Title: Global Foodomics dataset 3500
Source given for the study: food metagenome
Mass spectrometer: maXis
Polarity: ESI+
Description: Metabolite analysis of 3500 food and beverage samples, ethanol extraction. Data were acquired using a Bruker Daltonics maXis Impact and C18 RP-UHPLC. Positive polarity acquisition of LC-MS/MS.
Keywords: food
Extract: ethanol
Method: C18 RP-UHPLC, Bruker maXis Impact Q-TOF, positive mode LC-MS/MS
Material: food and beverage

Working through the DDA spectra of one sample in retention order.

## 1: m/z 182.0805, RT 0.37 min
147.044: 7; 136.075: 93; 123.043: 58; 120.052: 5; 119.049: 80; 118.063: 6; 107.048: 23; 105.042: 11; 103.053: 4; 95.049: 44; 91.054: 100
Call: [M+H]+ of Tyrosine (C9H11NO3); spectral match. c1(O)ccc(CC(N)C(=O)O)cc1.
Annotated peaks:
  147.044 = C9H7O2+ (loss of H2O + NH3)
  136.075 = C8H10NO+ tyrosine immonium
  123.043 = C7H7O2+ (loss of C2H5NO)
  119.049 = C8H7O+ (loss of CH5NO2)
  118.063 = C8H8N+ (loss of CH2O2 + H2O)
  107.048 = C7H7O+ hydroxybenzyl
  103.053 = C8H7+ (loss of CH5NO3)
  95.049 = C6H7O+ from *c1ccc(O)cc1
  91.054 = C7H7+ benzyl/tropylium

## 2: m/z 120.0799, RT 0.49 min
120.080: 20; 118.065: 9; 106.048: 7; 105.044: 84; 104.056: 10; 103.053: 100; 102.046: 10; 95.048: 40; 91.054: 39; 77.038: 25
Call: The ion is C8H10N+. Possibly formed in the source.
Annotated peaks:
  120.080 = C8H10N+ precursor
  103.053 = C8H7+ (loss of NH3)
  91.054 = C7H7+ (loss of CH3N)
  77.038 = C6H5+ (loss of C2H5N)

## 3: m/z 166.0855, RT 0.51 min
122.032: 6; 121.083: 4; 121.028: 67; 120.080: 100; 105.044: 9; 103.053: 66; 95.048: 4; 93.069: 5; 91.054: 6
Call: Tentative: Phenylalanine (C9H11NO2, [M+H]+), NC(Cc1ccccc1)C(=O)O, or a close isomer.
Annotated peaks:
  120.080 = C8H10N+ (loss of CH2O2)
  103.053 = C8H7+ (loss of CH5NO2)
  95.048 = C6H7O+ (loss of C3H5NO)
  93.069 = C7H9+ (loss of C2H3NO2)
  91.054 = C7H7+ (loss of C2H5NO2)

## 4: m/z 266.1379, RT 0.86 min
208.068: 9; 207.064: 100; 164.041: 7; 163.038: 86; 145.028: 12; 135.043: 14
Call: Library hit: Caffeoylcholine; C14H20NO4; [M]+; C[N+](C)(C)CCOC(=O)C=Cc1ccc(O)c(O)c1.
Annotated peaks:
  207.064 = C11H11O4+ from *CCOC(=O)C=Cc1ccc(O)c(O)c1
  163.038 = C9H7O3+ caffeoyl acylium
  145.028 = C9H5O2+
  135.043 = C8H7O2+ from *C=Cc1ccc(O)c(O)c1

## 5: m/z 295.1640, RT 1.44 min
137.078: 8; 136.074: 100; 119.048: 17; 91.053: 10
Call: Neutral formula C15H22N2O4 ([M+H]+); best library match H-Tyr-Leu-OH, SMILES CC(C)CC(NC(=O)C(N)Cc1ccc(O)cc1)C(=O)O. Could also be H-Tyr-Ile-OH (CCC(C)C(NC(=O)C(N)Cc1ccc(O)cc1)C(=O)O).
Annotated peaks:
  136.074 = C8H10NO+
  119.048 = C8H7O+
  91.053 = C7H7+

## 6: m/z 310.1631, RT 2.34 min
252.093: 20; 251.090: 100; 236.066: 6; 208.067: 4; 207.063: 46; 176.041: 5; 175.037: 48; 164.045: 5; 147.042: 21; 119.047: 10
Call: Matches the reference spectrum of Sinapine. Formula C16H24NO5, ion [M]+, structure COc1cc(C=CC(=O)OCC[N+](C)(C)C)cc(OC)c1O. Isomers are not excluded.
Annotated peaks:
  251.090 = C13H15O5+ from *CCOC(=O)C=Cc1cc(OC)c(O)c(OC)c1
  207.063 = C11H11O4+ from *C(=O)C=Cc1cc(OC)c(O)c(OC)c1
  147.042 = C9H7O2+ coumaroyl acylium
  119.047 = C8H7O+

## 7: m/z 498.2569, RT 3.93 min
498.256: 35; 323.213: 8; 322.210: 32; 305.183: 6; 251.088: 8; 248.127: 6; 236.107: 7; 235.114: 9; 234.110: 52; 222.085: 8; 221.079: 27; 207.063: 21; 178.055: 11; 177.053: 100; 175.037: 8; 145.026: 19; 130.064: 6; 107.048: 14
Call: Tentative: Di-feruloyl-spermidine (C27H35N3O6, [M+H]+), COc1cc(C=CC(=O)NCCCCNCCCNC(=O)C=Cc2ccc(O)c(OC)c2)ccc1O, or a close isomer.
Annotated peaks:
  498.256 = C27H36N3O6+ precursor
  322.210 = C17H28N3O3+
  305.183 = C17H25N2O3+
  234.110 = C13H16NO3+
  177.053 = C10H9O3+

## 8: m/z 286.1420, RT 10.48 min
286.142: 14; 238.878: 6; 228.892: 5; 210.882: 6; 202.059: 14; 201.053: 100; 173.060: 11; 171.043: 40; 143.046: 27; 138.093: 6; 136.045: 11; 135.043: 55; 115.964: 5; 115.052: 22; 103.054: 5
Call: [M+H]+ of C17H19NO3. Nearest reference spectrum Piperine, O=C(C=CC=Cc1ccc2c(c1)OCO2)N1CCCCC1; the fit is partial, so an isomer is as likely.
Annotated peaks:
  286.142 = C17H20NO3+ precursor
  201.053 = C12H9O3+ (loss of C5H11N)
  171.043 = C11H7O2+
  135.043 = C8H7O2+
  115.052 = C9H7+

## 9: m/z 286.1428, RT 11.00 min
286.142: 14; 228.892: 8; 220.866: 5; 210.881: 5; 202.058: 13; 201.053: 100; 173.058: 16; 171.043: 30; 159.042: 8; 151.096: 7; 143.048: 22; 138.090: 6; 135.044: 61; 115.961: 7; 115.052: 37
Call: [M+H]+ of Piperine (C17H19NO3); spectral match. O=C(C=CC=Cc1ccc2c(c1)OCO2)N1CCCCC1.
Annotated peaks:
  286.142 = C17H20NO3+ precursor
  201.053 = C12H9O3+ from *C(=O)C=CC=Cc1ccc2c(c1)OCO2
  173.058 = C11H9O2+ from *C=CC=Cc1ccc2c(c1)OCO2
  171.043 = C11H7O2+
  159.042 = C10H7O2+
  143.048 = C10H7O+
  135.044 = C8H7O2+
  115.052 = C9H7+

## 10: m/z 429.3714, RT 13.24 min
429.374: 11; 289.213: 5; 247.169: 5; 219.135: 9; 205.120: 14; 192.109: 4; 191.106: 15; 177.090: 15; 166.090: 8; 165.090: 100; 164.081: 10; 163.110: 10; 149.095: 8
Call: The ion is C29H49O2+.
Structure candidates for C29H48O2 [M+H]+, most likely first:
  Cc1c(C)c2c(c(C)c1O)CCC(C)(C=CCC(C)CCCC(C)CCCC(C)C)O2, p=0.26
  not listed, p=0.74
Annotated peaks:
  429.374 = C29H49O2+ precursor
  289.213 = C19H29O2+
  247.169 = C16H23O2+
  219.135 = C14H19O2+
  205.120 = C13H17O2+
  191.106 = C12H15O2+
  177.090 = C11H13O2+
  165.090 = C10H13O2+
  163.110 = C11H15O+
  149.095 = C10H13O+
